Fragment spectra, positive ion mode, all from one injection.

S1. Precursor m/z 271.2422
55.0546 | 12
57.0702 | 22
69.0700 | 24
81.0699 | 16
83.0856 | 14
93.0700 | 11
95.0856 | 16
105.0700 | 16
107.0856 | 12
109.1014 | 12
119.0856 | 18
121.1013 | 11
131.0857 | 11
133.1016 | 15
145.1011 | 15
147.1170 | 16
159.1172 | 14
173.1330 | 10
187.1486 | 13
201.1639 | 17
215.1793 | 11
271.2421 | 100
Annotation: The ion is C20H31+. RT 8 s.
Peak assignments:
- 55.0546 = C4H7+
- 57.0702 = C4H9+
- 69.0700 = C5H9+
- 81.0699 = C6H9+ (loss of C14H22)
- 83.0856 = C6H11+ (loss of C14H20)
- 93.0700 = C7H9+ (loss of C13H22)
- 95.0856 = C7H11+ (loss of C13H20)
- 105.0700 = C8H9+ (loss of C12H22)
- 107.0856 = C8H11+ (loss of C12H20)
- 109.1014 = C8H13+ (loss of C12H18)
- 119.0856 = C9H11+ (loss of C11H20)
- 121.1013 = C9H13+ (loss of C11H18)
- 131.0857 = C10H11+ (loss of C10H20)
- 133.1016 = C10H13+ (loss of C10H18)
- 145.1011 = C11H13+ (loss of C9H18)
- 147.1170 = C11H15+ (loss of C9H16)
- 159.1172 = C12H15+ (loss of C8H16)
- 173.1330 = C13H17+ (loss of C7H14)
- 187.1486 = C14H19+ (loss of C6H12)
- 201.1639 = C15H21+ (loss of C5H10)
- 215.1793 = C16H23+ (loss of C4H8)
- 271.2421 = C20H31+ precursor

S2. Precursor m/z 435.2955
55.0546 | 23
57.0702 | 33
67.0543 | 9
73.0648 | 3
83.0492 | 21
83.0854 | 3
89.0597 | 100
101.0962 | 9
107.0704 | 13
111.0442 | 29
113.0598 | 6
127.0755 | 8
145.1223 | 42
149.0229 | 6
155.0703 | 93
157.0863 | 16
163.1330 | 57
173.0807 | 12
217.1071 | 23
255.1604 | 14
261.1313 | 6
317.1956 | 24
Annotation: C22H42O8, seen as [M+H]+. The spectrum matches Bis[2-(2-butoxyethoxy)ethyl] hexandioate, CCCCOCCOCCOC(=O)CCCCC(=O)OCCOCCOCCCC (MSI level 2). Regioisomers cannot be ruled out by MS2. RT 7 s.
Peak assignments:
- 55.0546 = C4H7+
- 57.0702 = C4H9+
- 67.0543 = C5H7+
- 73.0648 = C4H9O+
- 83.0492 = C5H7O+
- 83.0854 = C6H11+
- 89.0597 = C4H9O2+
- 101.0962 = C6H13O+
- 107.0704 = C4H11O3+
- 111.0442 = C6H7O2+
- 113.0598 = C6H9O2+
- 127.0755 = C7H11O2+
- 145.1223 = C8H17O2+
- 155.0703 = C8H11O3+
- 157.0863 = C8H13O3+
- 163.1330 = C8H19O3+
- 173.0807 = C8H13O4+
- 217.1071 = C10H17O5+
- 317.1956 = C16H29O6+ (loss of C6H14O2)

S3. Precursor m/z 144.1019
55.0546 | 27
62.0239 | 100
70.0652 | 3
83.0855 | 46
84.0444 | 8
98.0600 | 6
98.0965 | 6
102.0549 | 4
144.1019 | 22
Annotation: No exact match. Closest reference: N-cyclohexylglycine, O=C(O)CNC1CCCCC1 ([M+H]+ 158.1176), shifted by -14.0157 (-CH2). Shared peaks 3, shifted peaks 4. So [M+H]+ of C7H13NO2. Reads as one CH2 fewer (demethylated form or lower homolog). The link is tentative. RT 3 s.
Peak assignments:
- 55.0546 = C4H7+ (loss of C3H7NO2)
- 62.0239 = CH4NO2+ (loss of C6H10)
- 70.0652 = C4H8N+ (loss of C3H6O2)
- 83.0855 = C6H11+ (loss of CH3NO2)
- 98.0600 = C5H8NO+ (loss of C2H6O)
- 98.0965 = C6H12N+ (loss of CH2O2)
- 144.1019 = C7H14NO2+ precursor

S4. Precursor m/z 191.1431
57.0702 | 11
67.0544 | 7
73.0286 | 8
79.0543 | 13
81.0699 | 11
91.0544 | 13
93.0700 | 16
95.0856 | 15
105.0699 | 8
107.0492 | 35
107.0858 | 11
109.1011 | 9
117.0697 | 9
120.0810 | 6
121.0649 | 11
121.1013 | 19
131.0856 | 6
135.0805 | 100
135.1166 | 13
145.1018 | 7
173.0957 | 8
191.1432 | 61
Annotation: The ion is C13H19O+. RT 8 s.
Peak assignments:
- 57.0702 = C4H9+ (loss of C9H10O)
- 67.0544 = C5H7+ (loss of C8H12O)
- 79.0543 = C6H7+ (loss of C7H12O)
- 81.0699 = C6H9+ (loss of C7H10O)
- 91.0544 = C7H7+ (loss of C6H12O)
- 93.0700 = C7H9+ (loss of C6H10O)
- 95.0856 = C7H11+ (loss of C6H8O)
- 105.0699 = C8H9+ (loss of C5H10O)
- 107.0492 = C7H7O+ (loss of C6H12)
- 107.0858 = C8H11+ (loss of C5H8O)
- 109.1011 = C8H13+ (loss of C5H6O)
- 117.0697 = C9H9+ (loss of C4H10O)
- 121.0649 = C8H9O+ (loss of C5H10)
- 121.1013 = C9H13+ (loss of C4H6O)
- 131.0856 = C10H11+ (loss of C3H8O)
- 135.0805 = C9H11O+ (loss of C4H8)
- 135.1166 = C10H15+ (loss of C3H4O)
- 145.1018 = C11H13+ (loss of C2H6O)
- 191.1432 = C13H19O+ precursor

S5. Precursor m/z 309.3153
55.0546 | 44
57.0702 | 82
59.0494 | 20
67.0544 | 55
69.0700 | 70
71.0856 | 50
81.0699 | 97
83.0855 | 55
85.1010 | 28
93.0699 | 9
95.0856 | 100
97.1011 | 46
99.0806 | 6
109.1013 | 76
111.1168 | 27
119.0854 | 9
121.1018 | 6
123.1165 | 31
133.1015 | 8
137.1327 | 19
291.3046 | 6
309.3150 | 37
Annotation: The ion is C21H41O+. RT 8 s.
Peak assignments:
- 55.0546 = C4H7+
- 57.0702 = C4H9+
- 59.0494 = C3H7O+
- 67.0544 = C5H7+
- 69.0700 = C5H9+
- 71.0856 = C5H11+
- 81.0699 = C6H9+
- 83.0855 = C6H11+
- 85.1010 = C6H13+
- 93.0699 = C7H9+
- 95.0856 = C7H11+
- 97.1011 = C7H13+
- 99.0806 = C6H11O+
- 109.1013 = C8H13+
- 111.1168 = C8H15+ (loss of C13H26O)
- 121.1018 = C9H13+ (loss of C12H28O)
- 123.1165 = C9H15+ (loss of C12H26O)
- 137.1327 = C10H17+ (loss of C11H24O)
- 291.3046 = C21H39+ (loss of H2O)
- 309.3150 = C21H41O+ precursor

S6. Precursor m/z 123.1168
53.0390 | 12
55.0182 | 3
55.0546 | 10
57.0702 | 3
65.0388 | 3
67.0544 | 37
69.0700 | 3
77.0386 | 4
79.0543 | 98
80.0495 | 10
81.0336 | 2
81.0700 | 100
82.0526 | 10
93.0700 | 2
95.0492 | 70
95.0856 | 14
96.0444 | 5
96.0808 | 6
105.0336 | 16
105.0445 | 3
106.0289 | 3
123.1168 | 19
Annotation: The ion is C9H15+. RT 2 s.
Peak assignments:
- 53.0390 = C4H5+ (loss of C5H10)
- 55.0546 = C4H7+ (loss of C5H8)
- 67.0544 = C5H7+ (loss of C4H8)
- 79.0543 = C6H7+ (loss of C3H8)
- 81.0700 = C6H9+ (loss of C3H6)
- 95.0856 = C7H11+ (loss of C2H4)
- 123.1168 = C9H15+ precursor

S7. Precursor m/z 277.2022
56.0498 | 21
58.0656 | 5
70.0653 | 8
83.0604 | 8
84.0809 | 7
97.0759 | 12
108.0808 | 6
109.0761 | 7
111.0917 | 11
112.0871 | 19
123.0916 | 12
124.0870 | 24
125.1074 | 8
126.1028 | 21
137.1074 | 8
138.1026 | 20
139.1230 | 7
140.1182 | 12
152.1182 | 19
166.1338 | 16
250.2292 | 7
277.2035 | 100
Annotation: Formula only (level 4): C15H24N4O, [M+H]+. RT 23 s.
Peak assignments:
- 56.0498 = C3H6N+
- 58.0656 = C3H8N+
- 70.0653 = C4H8N+
- 83.0604 = C4H7N2+ (loss of C11H18N2O)
- 84.0809 = C5H10N+ (loss of C10H15N3O)
- 97.0759 = C5H9N2+ (loss of C10H16N2O)
- 108.0808 = C7H10N+ (loss of C8H15N3O)
- 109.0761 = C6H9N2+ (loss of C9H16N2O)
- 111.0917 = C6H11N2+ (loss of C9H14N2O)
- 112.0871 = C5H10N3+ (loss of C10H15NO)
- 123.0916 = C7H11N2+ (loss of C8H14N2O)
- 124.0870 = C6H10N3+ (loss of C9H15NO)
- 125.1074 = C7H13N2+ (loss of C8H12N2O)
- 126.1028 = C6H12N3+ (loss of C9H13NO)
- 137.1074 = C8H13N2+ (loss of C7H12N2O)
- 138.1026 = C7H12N3+ (loss of C8H13NO)
- 139.1230 = C8H15N2+ (loss of C7H10N2O)
- 140.1182 = C7H14N3+ (loss of C8H11NO)
- 152.1182 = C8H14N3+ (loss of C7H11NO)
- 166.1338 = C9H16N3+ (loss of C6H9NO)
- 277.2035 = C15H25N4O+ precursor

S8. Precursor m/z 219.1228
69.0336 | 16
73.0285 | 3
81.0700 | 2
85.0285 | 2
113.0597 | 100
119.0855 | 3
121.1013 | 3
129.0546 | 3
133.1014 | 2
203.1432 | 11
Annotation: C10H19O5+; most likely C10H18O5 as [M+H]+. No structure assigned. RT 4 s.
Peak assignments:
- 69.0336 = C4H5O+ (loss of C6H14O4)
- 113.0597 = C6H9O2+ (loss of C4H10O3)

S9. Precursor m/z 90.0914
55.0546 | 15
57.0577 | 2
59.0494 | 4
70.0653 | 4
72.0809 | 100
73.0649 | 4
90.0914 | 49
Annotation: C4H12NO+; most likely C4H11NO as [M+H]+. No structure assigned. Class: Organonitrogen compounds. RT 17 s.
Peak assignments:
- 55.0546 = C4H7+ (loss of H2O + NH3)
- 72.0809 = C4H10N+ (loss of H2O)
- 73.0649 = C4H9O+ (loss of NH3)
- 90.0914 = C4H12NO+ precursor
Candidates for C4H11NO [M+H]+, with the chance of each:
- Dimethylethanolamine, CN(C)CCO, p=40%
- 4-Amino-1-butanol, NCCCCO, p=9%
- 3-aminobutan-2-ol, CC(N)C(C)O, p=4%
- something else, p=47%

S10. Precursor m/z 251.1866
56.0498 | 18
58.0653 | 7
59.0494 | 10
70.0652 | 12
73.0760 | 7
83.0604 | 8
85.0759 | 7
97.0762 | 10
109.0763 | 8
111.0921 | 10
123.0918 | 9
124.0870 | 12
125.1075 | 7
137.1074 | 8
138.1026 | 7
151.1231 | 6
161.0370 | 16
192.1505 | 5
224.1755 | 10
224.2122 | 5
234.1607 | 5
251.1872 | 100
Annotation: The ion is C13H23N4O+. This ion alone may not settle the call. RT 23 s.
Peak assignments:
- 56.0498 = C3H6N+ (loss of C10H17N3O)
- 58.0653 = C3H8N+ (loss of C10H15N3O)
- 59.0494 = C3H7O+ (loss of C10H16N4)
- 70.0652 = C4H8N+ (loss of C9H15N3O)
- 73.0760 = C3H9N2+ (loss of C10H14N2O)
- 83.0604 = C4H7N2+ (loss of C9H16N2O)
- 85.0759 = C4H9N2+ (loss of C9H14N2O)
- 97.0762 = C5H9N2+ (loss of C8H14N2O)
- 109.0763 = C6H9N2+ (loss of C7H14N2O)
- 111.0921 = C6H11N2+ (loss of C7H12N2O)
- 123.0918 = C7H11N2+ (loss of C6H12N2O)
- 124.0870 = C6H10N3+ (loss of C7H13NO)
- 125.1075 = C7H13N2+ (loss of C6H10N2O)
- 137.1074 = C8H13N2+ (loss of C5H10N2O)
- 138.1026 = C7H12N3+ (loss of C6H11NO)
- 151.1231 = C9H15N2+ (loss of C4H8N2O)
- 192.1505 = C11H18N3+ (loss of C2H5NO)
- 224.1755 = C12H22N3O+ (loss of HCN)
- 234.1607 = C13H20N3O+ (loss of NH3)
- 251.1872 = C13H23N4O+ precursor

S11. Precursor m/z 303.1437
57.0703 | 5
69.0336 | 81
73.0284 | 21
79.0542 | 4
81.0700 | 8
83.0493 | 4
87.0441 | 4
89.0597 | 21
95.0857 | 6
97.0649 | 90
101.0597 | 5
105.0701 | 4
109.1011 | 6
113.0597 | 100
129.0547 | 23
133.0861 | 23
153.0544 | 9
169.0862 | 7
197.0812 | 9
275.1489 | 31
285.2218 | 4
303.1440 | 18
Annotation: Tentative composition C14H23O7+. RT 4 s.
Peak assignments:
- 57.0703 = C4H9+
- 69.0336 = C4H5O+
- 73.0284 = C3H5O2+
- 79.0542 = C6H7+
- 81.0700 = C6H9+
- 89.0597 = C4H9O2+
- 95.0857 = C7H11+
- 97.0649 = C6H9O+
- 101.0597 = C5H9O2+
- 105.0701 = C8H9+ (loss of C6H14O7)
- 109.1011 = C8H13+ (loss of C6H10O7)
- 113.0597 = C6H9O2+ (loss of C8H14O5)
- 129.0547 = C6H9O3+ (loss of C8H14O4)
- 133.0861 = C6H13O3+ (loss of C8H10O4)
- 153.0544 = C8H9O3+ (loss of C6H14O4)
- 169.0862 = C9H13O3+ (loss of C5H10O4)
- 197.0812 = C10H13O4+ (loss of C4H10O3)
- 275.1489 = C13H23O6+ (loss of CO)
- 303.1440 = C14H23O7+ precursor

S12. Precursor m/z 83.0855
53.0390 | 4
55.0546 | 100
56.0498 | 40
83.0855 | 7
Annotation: The ion is C6H11+. RT 12 s.
Peak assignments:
- 53.0390 = C4H5+ (loss of C2H6)
- 55.0546 = C4H7+ (loss of C2H4)
- 83.0855 = C6H11+ precursor

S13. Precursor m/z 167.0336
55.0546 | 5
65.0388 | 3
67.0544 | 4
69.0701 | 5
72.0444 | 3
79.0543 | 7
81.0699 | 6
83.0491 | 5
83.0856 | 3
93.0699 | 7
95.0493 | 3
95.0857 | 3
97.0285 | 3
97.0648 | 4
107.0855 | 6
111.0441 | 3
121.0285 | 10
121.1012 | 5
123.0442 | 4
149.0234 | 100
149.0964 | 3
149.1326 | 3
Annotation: C8H7O4+; most likely C8H6O4 as [M+H]+. No structure assigned. RT 5 s.
Peak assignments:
- 79.0543 = C6H7+ (loss of C2O4)
- 83.0491 = C5H7O+ (loss of C3O3)
- 121.0285 = C7H5O2+ (loss of CH2O2)
- 123.0442 = C7H7O2+ (loss of CO2)
- 149.0234 = C8H5O3+ (loss of H2O)

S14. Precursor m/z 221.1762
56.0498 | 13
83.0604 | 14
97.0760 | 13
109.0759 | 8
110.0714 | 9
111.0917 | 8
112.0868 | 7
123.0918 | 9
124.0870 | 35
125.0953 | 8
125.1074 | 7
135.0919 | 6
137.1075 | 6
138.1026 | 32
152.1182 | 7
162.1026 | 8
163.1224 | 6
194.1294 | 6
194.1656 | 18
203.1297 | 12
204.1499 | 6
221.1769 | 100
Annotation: Tentative composition C12H21N4+. RT 21 s.
Peak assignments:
- 56.0498 = C3H6N+ (loss of C9H15N3)
- 83.0604 = C4H7N2+ (loss of C8H14N2)
- 97.0760 = C5H9N2+ (loss of C7H12N2)
- 109.0759 = C6H9N2+ (loss of C6H12N2)
- 110.0714 = C5H8N3+ (loss of C7H13N)
- 111.0917 = C6H11N2+ (loss of C6H10N2)
- 112.0868 = C5H10N3+ (loss of C7H11N)
- 123.0918 = C7H11N2+ (loss of C5H10N2)
- 124.0870 = C6H10N3+ (loss of C6H11N)
- 125.1074 = C7H13N2+ (loss of C5H8N2)
- 135.0919 = C8H11N2+ (loss of C4H10N2)
- 137.1075 = C8H13N2+ (loss of C4H8N2)
- 138.1026 = C7H12N3+ (loss of C5H9N)
- 152.1182 = C8H14N3+ (loss of C4H7N)
- 162.1026 = C9H12N3+ (loss of C3H9N)
- 163.1224 = C10H15N2+ (loss of C2H6N2)
- 194.1656 = C11H20N3+ (loss of HCN)
- 204.1499 = C12H18N3+ (loss of NH3)
- 221.1769 = C12H21N4+ precursor

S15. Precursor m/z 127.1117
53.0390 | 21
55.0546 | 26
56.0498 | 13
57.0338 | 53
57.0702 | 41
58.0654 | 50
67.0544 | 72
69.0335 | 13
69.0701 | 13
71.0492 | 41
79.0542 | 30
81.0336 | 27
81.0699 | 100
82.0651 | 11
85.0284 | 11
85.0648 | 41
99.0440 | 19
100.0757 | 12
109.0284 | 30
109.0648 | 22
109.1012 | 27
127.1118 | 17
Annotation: C8H15O+; most likely C8H14O as [M+H]+. No structure assigned. RT 2 s.
Peak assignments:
- 53.0390 = C4H5+ (loss of C4H10O)
- 55.0546 = C4H7+ (loss of C4H8O)
- 57.0338 = C3H5O+ (loss of C5H10)
- 57.0702 = C4H9+ (loss of C4H6O)
- 67.0544 = C5H7+ (loss of C3H8O)
- 69.0335 = C4H5O+ (loss of C4H10)
- 69.0701 = C5H9+ (loss of C3H6O)
- 71.0492 = C4H7O+ (loss of C4H8)
- 79.0542 = C6H7+ (loss of C2H8O)
- 81.0699 = C6H9+ (loss of C2H6O)
- 85.0648 = C5H9O+ (loss of C3H6)
- 109.1012 = C8H13+ (loss of H2O)
- 127.1118 = C8H15O+ precursor

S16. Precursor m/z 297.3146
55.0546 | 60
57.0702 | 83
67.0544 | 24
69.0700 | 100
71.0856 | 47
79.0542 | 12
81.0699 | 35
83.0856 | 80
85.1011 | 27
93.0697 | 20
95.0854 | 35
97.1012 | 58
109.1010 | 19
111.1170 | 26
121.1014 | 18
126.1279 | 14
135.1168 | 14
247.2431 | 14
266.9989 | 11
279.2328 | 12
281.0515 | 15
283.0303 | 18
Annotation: The ion is C20H41O+. RT 13 s.
Peak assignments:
- 55.0546 = C4H7+
- 57.0702 = C4H9+
- 67.0544 = C5H7+
- 69.0700 = C5H9+
- 71.0856 = C5H11+
- 81.0699 = C6H9+
- 83.0856 = C6H11+
- 85.1011 = C6H13+
- 95.0854 = C7H11+
- 97.1012 = C7H13+
- 109.1010 = C8H13+ (loss of C12H28O)
- 111.1170 = C8H15+ (loss of C12H26O)
Candidates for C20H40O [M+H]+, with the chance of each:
- phytol, CC(=CCO)CCCC(C)CCCC(C)CCCC(C)C, p=30%
- something else, p=70%

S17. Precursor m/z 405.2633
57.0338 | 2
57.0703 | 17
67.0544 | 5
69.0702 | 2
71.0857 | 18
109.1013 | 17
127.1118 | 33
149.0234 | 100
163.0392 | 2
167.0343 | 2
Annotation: C24H37O5+; most likely C24H36O5 as [M+H]+. No structure assigned. RT 9 s.
Peak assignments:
- 57.0703 = C4H9+
- 67.0544 = C5H7+
- 71.0857 = C5H11+
- 109.1013 = C8H13+
- 127.1118 = C8H15O+
- 149.0234 = C8H5O3+

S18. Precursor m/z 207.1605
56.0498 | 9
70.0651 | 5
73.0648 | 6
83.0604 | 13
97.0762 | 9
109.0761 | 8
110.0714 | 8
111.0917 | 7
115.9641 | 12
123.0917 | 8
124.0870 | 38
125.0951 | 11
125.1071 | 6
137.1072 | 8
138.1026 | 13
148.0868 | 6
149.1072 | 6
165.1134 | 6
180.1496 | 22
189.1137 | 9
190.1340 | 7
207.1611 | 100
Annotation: The ion is best explained as C11H19N4+. RT 20 s.
Peak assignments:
- 56.0498 = C3H6N+ (loss of C8H13N3)
- 70.0651 = C4H8N+ (loss of C7H11N3)
- 83.0604 = C4H7N2+ (loss of C7H12N2)
- 97.0762 = C5H9N2+ (loss of C6H10N2)
- 109.0761 = C6H9N2+ (loss of C5H10N2)
- 110.0714 = C5H8N3+ (loss of C6H11N)
- 111.0917 = C6H11N2+ (loss of C5H8N2)
- 123.0917 = C7H11N2+ (loss of C4H8N2)
- 124.0870 = C6H10N3+ (loss of C5H9N)
- 125.1071 = C7H13N2+ (loss of C4H6N2)
- 137.1072 = C8H13N2+ (loss of C3H6N2)
- 138.1026 = C7H12N3+ (loss of C4H7N)
- 148.0868 = C8H10N3+ (loss of C3H9N)
- 149.1072 = C9H13N2+ (loss of C2H6N2)
- 165.1134 = C8H13N4+ (loss of C3H6)
- 180.1496 = C10H18N3+ (loss of HCN)
- 190.1340 = C11H16N3+ (loss of NH3)
- 207.1611 = C11H19N4+ precursor

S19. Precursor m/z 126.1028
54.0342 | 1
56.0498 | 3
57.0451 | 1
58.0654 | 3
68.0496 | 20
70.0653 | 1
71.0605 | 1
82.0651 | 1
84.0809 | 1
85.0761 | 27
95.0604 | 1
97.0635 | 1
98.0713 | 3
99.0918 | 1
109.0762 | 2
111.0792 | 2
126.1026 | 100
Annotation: The ion is C6H12N3+. RT 16 s.
Peak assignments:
- 54.0342 = C3H4N+ (loss of C3H8N2)
- 56.0498 = C3H6N+ (loss of C3H6N2)
- 57.0451 = C2H5N2+ (loss of C4H7N)
- 58.0654 = C3H8N+ (loss of C3H4N2)
- 68.0496 = C4H6N+ (loss of C2H6N2)
- 71.0605 = C3H7N2+ (loss of C3H5N)
- 85.0761 = C4H9N2+ (loss of C2H3N)
- 95.0604 = C5H7N2+ (loss of CH5N)
- 98.0713 = C4H8N3+ (loss of C2H4)
- 109.0762 = C6H9N2+ (loss of NH3)
- 126.1026 = C6H12N3+ precursor

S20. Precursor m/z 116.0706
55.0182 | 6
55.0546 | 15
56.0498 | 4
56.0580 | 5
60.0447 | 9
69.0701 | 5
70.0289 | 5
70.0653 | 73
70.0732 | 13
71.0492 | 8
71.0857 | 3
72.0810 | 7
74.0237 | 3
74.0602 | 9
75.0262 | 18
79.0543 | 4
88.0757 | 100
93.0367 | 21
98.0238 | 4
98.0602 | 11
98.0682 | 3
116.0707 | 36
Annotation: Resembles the [M+H-H2O]+ spectrum of 5-aminolevulinic acid (NCC(=O)CCC(=O)O, m/z 114.0550); the precursor differs by +H2. 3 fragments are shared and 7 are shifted. Ion formula C5H10NO2+. The formula is firmer than the structure. RT 4 s.
Peak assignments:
- 55.0182 = C3H3O+ (loss of C2H7NO)
- 55.0546 = C4H7+ (loss of CH3NO2)
- 56.0498 = C3H6N+ (loss of C2H4O2)
- 60.0447 = C2H6NO+ (loss of C3H4O)
- 70.0653 = C4H8N+ (loss of CH2O2)
- 71.0492 = C4H7O+ (loss of CH3NO)
- 74.0602 = C3H8NO+ (loss of C2H2O)
- 88.0757 = C4H10NO+ (loss of CO)
- 98.0602 = C5H8NO+ (loss of H2O)
- 116.0707 = C5H10NO2+ precursor

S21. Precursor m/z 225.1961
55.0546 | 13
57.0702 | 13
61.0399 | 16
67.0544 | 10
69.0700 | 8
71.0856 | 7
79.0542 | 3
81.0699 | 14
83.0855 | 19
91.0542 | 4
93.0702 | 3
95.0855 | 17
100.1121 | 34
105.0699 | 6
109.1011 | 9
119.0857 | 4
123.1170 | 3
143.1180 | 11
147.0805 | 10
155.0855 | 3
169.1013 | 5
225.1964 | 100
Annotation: C13H25N2O+; most likely C13H24N2O as [M+H]+. No structure assigned. RT 6 s.
Peak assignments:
- 55.0546 = C4H7+ (loss of C9H18N2O)
- 57.0702 = C4H9+ (loss of C9H16N2O)
- 67.0544 = C5H7+ (loss of C8H18N2O)
- 69.0700 = C5H9+ (loss of C8H16N2O)
- 71.0856 = C5H11+ (loss of C8H14N2O)
- 79.0542 = C6H7+ (loss of C7H18N2O)
- 81.0699 = C6H9+ (loss of C7H16N2O)
- 83.0855 = C6H11+ (loss of C7H14N2O)
- 91.0542 = C7H7+ (loss of C6H18N2O)
- 93.0702 = C7H9+ (loss of C6H16N2O)
- 95.0855 = C7H11+ (loss of C6H14N2O)
- 100.1121 = C6H14N+ (loss of C7H11NO)
- 105.0699 = C8H9+ (loss of C5H16N2O)
- 109.1011 = C8H13+ (loss of C5H12N2O)
- 119.0857 = C9H11+ (loss of C4H14N2O)
- 123.1170 = C9H15+ (loss of C4H10N2O)
- 143.1180 = C7H15N2O+ (loss of C6H10)
- 225.1964 = C13H25N2O+ precursor

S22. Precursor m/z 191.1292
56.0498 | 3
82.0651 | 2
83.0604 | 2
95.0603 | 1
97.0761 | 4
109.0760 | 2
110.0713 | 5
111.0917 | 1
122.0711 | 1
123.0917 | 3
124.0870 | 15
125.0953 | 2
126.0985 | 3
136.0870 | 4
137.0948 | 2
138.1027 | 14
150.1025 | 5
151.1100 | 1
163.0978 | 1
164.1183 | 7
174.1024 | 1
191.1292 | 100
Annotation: The ion is C10H15N4+. RT 19 s.
Peak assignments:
- 56.0498 = C3H6N+ (loss of C7H9N3)
- 82.0651 = C5H8N+ (loss of C5H7N3)
- 83.0604 = C4H7N2+ (loss of C6H8N2)
- 95.0603 = C5H7N2+ (loss of C5H8N2)
- 97.0761 = C5H9N2+ (loss of C5H6N2)
- 109.0760 = C6H9N2+ (loss of C4H6N2)
- 110.0713 = C5H8N3+ (loss of C5H7N)
- 111.0917 = C6H11N2+ (loss of C4H4N2)
- 122.0711 = C6H8N3+ (loss of C4H7N)
- 123.0917 = C7H11N2+ (loss of C3H4N2)
- 124.0870 = C6H10N3+ (loss of C4H5N)
- 136.0870 = C7H10N3+ (loss of C3H5N)
- 137.0948 = C7H11N3+•
- 138.1027 = C7H12N3+ (loss of C3H3N)
- 150.1025 = C8H12N3+ (loss of C2H3N)
- 163.0978 = C8H11N4+ (loss of C2H4)
- 164.1183 = C9H14N3+ (loss of HCN)
- 174.1024 = C10H12N3+ (loss of NH3)
- 191.1292 = C10H15N4+ precursor

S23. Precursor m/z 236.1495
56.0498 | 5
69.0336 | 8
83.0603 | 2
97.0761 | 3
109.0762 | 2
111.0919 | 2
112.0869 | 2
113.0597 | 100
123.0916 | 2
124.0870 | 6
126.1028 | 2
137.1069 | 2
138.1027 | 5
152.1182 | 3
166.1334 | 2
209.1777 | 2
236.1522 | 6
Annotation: The ion is C10H22NO5+. This ion alone may not settle the call. RT 19 s.
Peak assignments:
- 69.0336 = C4H5O+ (loss of C6H17NO4)
- 113.0597 = C6H9O2+ (loss of C4H13NO3)

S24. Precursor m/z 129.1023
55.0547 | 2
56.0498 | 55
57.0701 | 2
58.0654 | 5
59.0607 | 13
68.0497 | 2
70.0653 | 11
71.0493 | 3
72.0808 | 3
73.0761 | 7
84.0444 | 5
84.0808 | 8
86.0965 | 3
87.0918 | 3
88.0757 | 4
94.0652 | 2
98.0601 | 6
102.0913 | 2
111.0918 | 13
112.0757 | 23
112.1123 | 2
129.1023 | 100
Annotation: C6H13N2O+; most likely C6H12N2O as [M+H]+. No structure assigned. RT 17 s.
Peak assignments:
- 56.0498 = C3H6N+ (loss of C3H7NO)
- 58.0654 = C3H8N+ (loss of C3H5NO)
- 59.0607 = C2H7N2+ (loss of C4H6O)
- 68.0497 = C4H6N+ (loss of C2H7NO)
- 70.0653 = C4H8N+ (loss of C2H5NO)
- 71.0493 = C4H7O+ (loss of C2H6N2)
- 72.0808 = C4H10N+ (loss of C2H3NO)
- 73.0761 = C3H9N2+ (loss of C3H4O)
- 84.0444 = C4H6NO+ (loss of C2H7N)
- 84.0808 = C5H10N+ (loss of CH3NO)
- 86.0965 = C5H12N+ (loss of HNCO)
- 87.0918 = C4H11N2+ (loss of C2H2O)
- 88.0757 = C4H10NO+ (loss of C2H3N)
- 98.0601 = C5H8NO+ (loss of CH5N)
- 111.0918 = C6H11N2+ (loss of H2O)
- 112.0757 = C6H10NO+ (loss of NH3)
- 129.1023 = C6H13N2O+ precursor

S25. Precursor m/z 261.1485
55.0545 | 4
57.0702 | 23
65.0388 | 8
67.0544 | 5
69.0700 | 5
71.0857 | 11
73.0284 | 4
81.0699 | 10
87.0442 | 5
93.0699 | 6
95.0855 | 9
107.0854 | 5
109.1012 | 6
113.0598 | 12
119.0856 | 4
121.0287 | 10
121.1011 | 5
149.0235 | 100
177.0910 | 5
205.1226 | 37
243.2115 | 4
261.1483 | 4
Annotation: The ion is best explained as C16H21O3+. RT 5 s.
Peak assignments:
- 55.0545 = C4H7+
- 57.0702 = C4H9+
- 65.0388 = C5H5+ (loss of C11H16O3)
- 67.0544 = C5H7+ (loss of C11H14O3)
- 69.0700 = C5H9+ (loss of C11H12O3)
- 71.0857 = C5H11+ (loss of C11H10O3)
- 81.0699 = C6H9+ (loss of C10H12O3)
- 87.0442 = C4H7O2+ (loss of C12H14O)
- 93.0699 = C7H9+ (loss of C9H12O3)
- 95.0855 = C7H11+ (loss of C9H10O3)
- 107.0854 = C8H11+ (loss of C8H10O3)
- 109.1012 = C8H13+ (loss of C8H8O3)
- 113.0598 = C6H9O2+ (loss of C10H12O)
- 119.0856 = C9H11+ (loss of C7H10O3)
- 121.0287 = C7H5O2+ (loss of C9H16O)
- 121.1011 = C9H13+ (loss of C7H8O3)
- 149.0235 = C8H5O3+ (loss of C8H16)
- 177.0910 = C11H13O2+ (loss of C5H8O)
- 205.1226 = C13H17O2+ (loss of C3H4O)
- 261.1483 = C16H21O3+ precursor

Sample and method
Acquired on: Q Exactive
Method: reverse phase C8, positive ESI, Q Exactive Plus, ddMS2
Run type: blank
Title: Mice GIMap Large-Intestine Positive
